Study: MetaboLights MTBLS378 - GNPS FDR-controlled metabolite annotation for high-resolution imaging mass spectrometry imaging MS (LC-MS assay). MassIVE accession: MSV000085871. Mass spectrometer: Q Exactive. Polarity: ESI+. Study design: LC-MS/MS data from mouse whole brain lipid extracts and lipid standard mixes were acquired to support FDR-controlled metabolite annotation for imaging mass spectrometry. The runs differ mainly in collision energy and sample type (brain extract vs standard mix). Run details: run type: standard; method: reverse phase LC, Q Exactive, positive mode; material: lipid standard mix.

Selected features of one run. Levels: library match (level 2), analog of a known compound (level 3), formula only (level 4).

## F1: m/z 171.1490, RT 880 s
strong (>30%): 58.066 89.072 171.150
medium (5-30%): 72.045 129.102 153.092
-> Ion formula C9H19N2O+; adduct and structure open.
Annotated peaks: 58.066 = C3H8N+ (loss of C6H11NO); 72.045 = C3H6NO+ (loss of C6H13N); 89.072 = C3H9N2O+ (loss of C6H10); 129.102 = C6H13N2O+ (loss of C3H6); 171.150 = precursor

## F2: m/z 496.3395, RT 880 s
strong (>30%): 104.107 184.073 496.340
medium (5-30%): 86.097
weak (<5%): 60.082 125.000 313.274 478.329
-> [M+H]+ of LPC 16:0, C24H50NO7P (rule-based lipid annotation). Branching and the place of the chain on the backbone are not determined.
Annotated peaks: 60.082 = C3H10N+; 86.097 = C5H12N+; 104.107 = C5H14NO+; 496.340 = precursor

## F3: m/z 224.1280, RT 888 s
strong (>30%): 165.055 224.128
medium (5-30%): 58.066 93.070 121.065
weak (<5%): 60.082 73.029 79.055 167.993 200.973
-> Ion formula C12H18NO3+; adduct and structure open.
Annotated peaks: 58.066 = C3H8N+ (loss of C9H10O3); 60.082 = C3H10N+ (loss of C9H8O3); 73.029 = C3H5O2+ (loss of C9H13NO); 79.055 = C6H7+ (loss of C6H11NO3); 93.070 = C7H9+ (loss of C5H9NO3); 121.065 = C8H9O+ (loss of C4H9NO2); 165.055 = C9H9O3+ (loss of C3H9N); 224.128 = precursor

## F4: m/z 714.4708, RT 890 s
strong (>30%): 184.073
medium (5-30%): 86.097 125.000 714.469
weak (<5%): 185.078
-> Ion formula C38H69NO9P+; adduct and structure open.
Annotated peaks: 86.097 = C5H12N+; 714.469 = precursor

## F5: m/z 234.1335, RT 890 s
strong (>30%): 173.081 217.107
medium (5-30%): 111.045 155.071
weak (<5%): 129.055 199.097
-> Ion formula C10H20NO5+; adduct and structure open.
Annotated peaks: 111.045 = C6H7O2+ (loss of C4H13NO3); 155.071 = C8H11O3+ (loss of C2H9NO2); 173.081 = C8H13O4+ (loss of C2H7NO); 199.097 = C10H15O4+ (loss of H2O + NH3); 217.107 = C10H17O5+ (loss of NH3)

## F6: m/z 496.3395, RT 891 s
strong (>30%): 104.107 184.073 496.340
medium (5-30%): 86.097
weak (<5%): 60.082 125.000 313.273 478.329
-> Lipid: LPC 16:0 (C24H50NO7P, [M+H]+).
Annotated peaks: 60.082 = C3H10N+; 86.097 = C5H12N+; 104.107 = C5H14NO+; 496.340 = precursor

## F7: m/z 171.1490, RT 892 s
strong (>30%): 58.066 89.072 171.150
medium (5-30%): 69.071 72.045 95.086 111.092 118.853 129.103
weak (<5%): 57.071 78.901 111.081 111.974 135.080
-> Ion formula C9H19N2O+; adduct and structure open.
Annotated peaks: 57.071 = C4H9+ (loss of C5H10N2O); 58.066 = C3H8N+ (loss of C6H11NO); 69.071 = C5H9+ (loss of C4H10N2O); 72.045 = C3H6NO+ (loss of C6H13N); 89.072 = C3H9N2O+ (loss of C6H10); 95.086 = C7H11+ (loss of C2H8N2O); 111.081 = C7H11O+ (loss of C2H8N2); 111.092 = C6H11N2+ (loss of C3H8O); 129.103 = C6H13N2O+ (loss of C3H6); 171.150 = precursor

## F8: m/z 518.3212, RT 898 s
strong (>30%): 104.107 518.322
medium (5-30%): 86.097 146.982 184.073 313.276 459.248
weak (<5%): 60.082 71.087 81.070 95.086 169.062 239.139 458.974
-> C24H50NO7P, seen as [M+Na]+: LPC 16:0.
Annotated peaks: 81.070 = C6H9+; 86.097 = C5H12N+; 95.086 = C7H11+; 104.107 = C5H14NO+; 146.982 = C2H5NaO4P+; 313.276 = C19H37O3+; 518.322 = precursor

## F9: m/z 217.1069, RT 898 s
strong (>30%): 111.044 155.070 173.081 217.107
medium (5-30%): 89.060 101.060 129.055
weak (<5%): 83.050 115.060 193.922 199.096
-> Ion formula C10H17O5+; adduct and structure open. May be an in-source fragment.
Annotated peaks: 89.060 = C4H9O2+ (loss of C6H8O3); 101.060 = C5H9O2+ (loss of C5H8O3); 111.044 = C6H7O2+ (loss of C4H10O3); 129.055 = C6H9O3+ (loss of C4H8O2); 155.070 = C8H11O3+ (loss of C2H6O2); 173.081 = C8H13O4+ (loss of C2H4O); 217.107 = precursor

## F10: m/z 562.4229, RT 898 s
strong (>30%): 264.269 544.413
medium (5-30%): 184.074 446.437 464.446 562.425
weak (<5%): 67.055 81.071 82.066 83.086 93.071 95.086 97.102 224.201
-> Level 3: C30H60NO6P | [M+H]+ | CerP 18:1;O2/12:0 or isomer.
Annotated peaks: 82.066 = C5H8N+; 224.201 = C14H26NO+; 264.269 = C18H34N+; 562.425 = precursor

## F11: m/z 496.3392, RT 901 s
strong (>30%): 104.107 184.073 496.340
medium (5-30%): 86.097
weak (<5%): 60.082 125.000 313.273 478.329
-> Lipid: LPC 16:0 (C24H50NO7P, [M+H]+).
Annotated peaks: 60.082 = C3H10N+; 86.097 = C5H12N+; 104.107 = C5H14NO+; 496.340 = precursor

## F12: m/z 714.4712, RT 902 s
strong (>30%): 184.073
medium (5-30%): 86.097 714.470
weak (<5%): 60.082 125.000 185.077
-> Ion formula C38H69NO9P+; adduct and structure open.
Annotated peaks: 86.097 = C5H12N+; 714.470 = precursor

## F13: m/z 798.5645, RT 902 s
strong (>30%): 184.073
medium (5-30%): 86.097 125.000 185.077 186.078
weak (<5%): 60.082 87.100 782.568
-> [M+H]+ of PC 36:4;O, C44H80NO9P.
Annotated peaks: 86.097 = C5H12N+

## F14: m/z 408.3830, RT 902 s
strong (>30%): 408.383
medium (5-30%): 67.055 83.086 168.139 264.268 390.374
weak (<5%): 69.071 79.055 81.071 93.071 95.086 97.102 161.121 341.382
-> Ion formula C26H50NO2+; adduct and structure open.
Annotated peaks: 67.055 = C5H7+; 69.071 = C5H9+; 79.055 = C6H7+; 81.071 = C6H9+; 83.086 = C6H11+; 93.071 = C7H9+; 95.086 = C7H11+; 97.102 = C7H13+; 161.121 = C11H15N+•; 168.139 = C10H18NO+; 390.374 = C26H48NO+ (loss of H2O); 408.383 = precursor

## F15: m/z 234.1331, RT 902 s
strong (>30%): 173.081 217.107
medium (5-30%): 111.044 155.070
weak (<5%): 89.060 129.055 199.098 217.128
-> Ion formula C10H20NO5+; adduct and structure open.
Annotated peaks: 111.044 = C6H7O2+ (loss of C4H13NO3); 155.070 = C8H11O3+ (loss of C2H9NO2); 173.081 = C8H13O4+ (loss of C2H7NO); 217.107 = C10H17O5+ (loss of NH3)

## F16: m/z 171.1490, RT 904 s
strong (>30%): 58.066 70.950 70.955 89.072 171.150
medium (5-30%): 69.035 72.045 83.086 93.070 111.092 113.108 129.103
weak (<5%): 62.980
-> Ion formula C9H19N2O+; adduct and structure open.
Annotated peaks: 58.066 = C3H8N+ (loss of C6H11NO); 69.035 = C4H5O+ (loss of C5H14N2); 72.045 = C3H6NO+ (loss of C6H13N); 83.086 = C6H11+ (loss of C3H8N2O); 89.072 = C3H9N2O+ (loss of C6H10); 93.070 = C7H9+ (loss of C2H10N2O); 111.092 = C6H11N2+ (loss of C3H8O); 113.108 = C6H13N2+ (loss of C3H6O); 129.103 = C6H13N2O+ (loss of C3H6); 171.150 = precursor

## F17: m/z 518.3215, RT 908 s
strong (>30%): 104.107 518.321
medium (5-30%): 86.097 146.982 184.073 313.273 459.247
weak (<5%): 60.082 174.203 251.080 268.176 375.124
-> Lipid LPC 16:0 (C24H50NO7P, [M+Na]+), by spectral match.
Annotated peaks: 86.097 = C5H12N+; 104.107 = C5H14NO+; 146.982 = C2H5NaO4P+; 518.321 = precursor

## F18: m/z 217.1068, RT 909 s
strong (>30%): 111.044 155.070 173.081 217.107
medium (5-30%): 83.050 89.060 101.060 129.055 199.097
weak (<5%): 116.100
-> Ion formula C10H17O5+; adduct and structure open. May be an in-source fragment.
Annotated peaks: 83.050 = C5H7O+ (loss of C5H10O4); 89.060 = C4H9O2+ (loss of C6H8O3); 101.060 = C5H9O2+ (loss of C5H8O3); 111.044 = C6H7O2+ (loss of C4H10O3); 129.055 = C6H9O3+ (loss of C4H8O2); 155.070 = C8H11O3+ (loss of C2H6O2); 173.081 = C8H13O4+ (loss of C2H4O); 199.097 = C10H15O4+ (loss of H2O); 217.107 = precursor

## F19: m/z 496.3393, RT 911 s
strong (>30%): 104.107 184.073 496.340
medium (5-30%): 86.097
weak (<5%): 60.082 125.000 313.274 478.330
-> [M+H]+ of LPC 16:0, C24H50NO7P (rule-based lipid annotation).
Annotated peaks: 60.082 = C3H10N+; 86.097 = C5H12N+; 104.107 = C5H14NO+; 496.340 = precursor

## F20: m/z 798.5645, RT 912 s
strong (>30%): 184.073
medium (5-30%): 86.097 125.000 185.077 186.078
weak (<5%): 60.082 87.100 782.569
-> [M+H]+ of PC 36:4;O, C44H80NO9P.
Annotated peaks: 86.097 = C5H12N+

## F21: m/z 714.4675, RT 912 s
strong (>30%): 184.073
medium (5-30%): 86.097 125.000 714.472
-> Ion formula C38H69NO9P+; adduct and structure open. Likely class: Glycerophospholipids.
Annotated peaks: 86.097 = C5H12N+; 714.472 = precursor

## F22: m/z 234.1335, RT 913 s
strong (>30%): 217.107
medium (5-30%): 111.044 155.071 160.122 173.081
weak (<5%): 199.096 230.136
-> Ion formula C10H20NO5+; adduct and structure open.
Annotated peaks: 111.044 = C6H7O2+ (loss of C4H13NO3); 155.071 = C8H11O3+ (loss of C2H9NO2); 173.081 = C8H13O4+ (loss of C2H7NO); 199.096 = C10H15O4+ (loss of H2O + NH3); 217.107 = C10H17O5+ (loss of NH3)

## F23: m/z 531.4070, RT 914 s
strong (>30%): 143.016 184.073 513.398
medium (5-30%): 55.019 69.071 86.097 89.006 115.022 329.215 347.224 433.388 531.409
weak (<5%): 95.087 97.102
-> Best formula C30H58O5S as [M+H]+; not identified further.
Annotated peaks: 55.019 = C3H3O+; 69.071 = C5H9+; 89.006 = C3H5OS+; 95.087 = C7H11+; 97.102 = C7H13+; 115.022 = C5H7OS+; 143.016 = C6H7O2S+; 329.215 = C18H33O3S+; 433.388 = C29H53S+ (loss of CH6O5); 513.398 = C30H57O4S+ (loss of H2O); 531.409 = precursor

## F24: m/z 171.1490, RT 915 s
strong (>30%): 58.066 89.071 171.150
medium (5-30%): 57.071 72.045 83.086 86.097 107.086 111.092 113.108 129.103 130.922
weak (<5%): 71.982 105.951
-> Ion formula C9H19N2O+; adduct and structure open.
Annotated peaks: 57.071 = C4H9+ (loss of C5H10N2O); 58.066 = C3H8N+ (loss of C6H11NO); 72.045 = C3H6NO+ (loss of C6H13N); 83.086 = C6H11+ (loss of C3H8N2O); 86.097 = C5H12N+ (loss of C4H7NO); 89.071 = C3H9N2O+ (loss of C6H10); 107.086 = C8H11+ (loss of CH8N2O); 111.092 = C6H11N2+ (loss of C3H8O); 113.108 = C6H13N2+ (loss of C3H6O); 129.103 = C6H13N2O+ (loss of C3H6); 171.150 = precursor

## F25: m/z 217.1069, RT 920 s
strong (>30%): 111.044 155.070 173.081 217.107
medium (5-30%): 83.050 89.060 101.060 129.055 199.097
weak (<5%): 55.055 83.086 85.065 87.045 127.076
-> Ion formula C10H17O5+; adduct and structure open. May be an in-source fragment.
Annotated peaks: 55.055 = C4H7+ (loss of C6H10O5); 83.050 = C5H7O+ (loss of C5H10O4); 89.060 = C4H9O2+ (loss of C6H8O3); 101.060 = C5H9O2+ (loss of C5H8O3); 111.044 = C6H7O2+ (loss of C4H10O3); 129.055 = C6H9O3+ (loss of C4H8O2); 155.070 = C8H11O3+ (loss of C2H6O2); 173.081 = C8H13O4+ (loss of C2H4O); 199.097 = C10H15O4+ (loss of H2O); 217.107 = precursor

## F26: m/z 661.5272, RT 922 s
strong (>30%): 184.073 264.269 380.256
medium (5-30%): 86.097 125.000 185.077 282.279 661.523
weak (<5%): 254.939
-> sphingomyelin; SM 31:1;O2; C36H73N2O6P; [M+H]+.
Annotated peaks: 86.097 = C5H12N+; 264.269 = C18H34N+; 282.279 = C18H36NO+; 661.523 = precursor

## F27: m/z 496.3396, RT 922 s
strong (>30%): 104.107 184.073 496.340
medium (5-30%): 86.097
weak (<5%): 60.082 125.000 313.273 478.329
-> Fragments are those of a lysophosphatidylcholine. Mass fits LPC 16:0, C24H50NO7P, as [M+H]+. Branching and the place of the chain on the backbone are not determined.
Annotated peaks: 60.082 = C3H10N+; 86.097 = C5H12N+; 104.107 = C5H14NO+; 496.340 = precursor

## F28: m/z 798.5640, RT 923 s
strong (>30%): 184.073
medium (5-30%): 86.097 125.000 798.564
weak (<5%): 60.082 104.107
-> [M+H]+ of PC 36:4;O, C44H80NO9P.
Annotated peaks: 86.097 = C5H12N+; 798.564 = precursor

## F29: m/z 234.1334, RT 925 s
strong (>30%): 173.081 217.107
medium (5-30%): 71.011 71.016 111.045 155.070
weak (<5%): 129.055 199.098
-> Ion formula C10H20NO5+; adduct and structure open.
Annotated peaks: 111.045 = C6H7O2+ (loss of C4H13NO3); 155.070 = C8H11O3+ (loss of C2H9NO2); 173.081 = C8H13O4+ (loss of C2H7NO); 217.107 = C10H17O5+ (loss of NH3)

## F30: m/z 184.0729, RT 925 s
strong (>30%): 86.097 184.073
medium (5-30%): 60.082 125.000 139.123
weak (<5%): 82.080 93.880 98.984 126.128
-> Ion formula C5H15NO4P+; adduct and structure open. May be an in-source fragment.
Annotated peaks: 60.082 = C3H10N+ (loss of C2H5O4P); 86.097 = C5H12N+ (loss of H3PO4); 98.984 = H4O4P+ (loss of C5H11N)

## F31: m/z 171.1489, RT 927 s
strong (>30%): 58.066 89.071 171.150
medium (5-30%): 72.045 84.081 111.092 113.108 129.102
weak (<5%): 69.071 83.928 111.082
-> Ion formula C9H19N2O+; adduct and structure open.
Annotated peaks: 58.066 = C3H8N+ (loss of C6H11NO); 69.071 = C5H9+ (loss of C4H10N2O); 72.045 = C3H6NO+ (loss of C6H13N); 84.081 = C5H10N+ (loss of C4H9NO); 89.071 = C3H9N2O+ (loss of C6H10); 111.092 = C6H11N2+ (loss of C3H8O); 113.108 = C6H13N2+ (loss of C3H6O); 129.102 = C6H13N2O+ (loss of C3H6); 171.150 = precursor

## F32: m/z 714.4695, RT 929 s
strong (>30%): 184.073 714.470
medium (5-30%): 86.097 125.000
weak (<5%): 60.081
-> Ion formula C38H69NO9P+; adduct and structure open.
Annotated peaks: 86.097 = C5H12N+; 714.470 = precursor

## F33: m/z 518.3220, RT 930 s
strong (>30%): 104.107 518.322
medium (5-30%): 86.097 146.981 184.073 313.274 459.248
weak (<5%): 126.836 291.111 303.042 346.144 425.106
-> LPC 16:0, C24H50NO7P, [M+Na]+ (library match).
Annotated peaks: 86.097 = C5H12N+; 104.107 = C5H14NO+; 313.274 = C19H37O3+; 518.322 = precursor
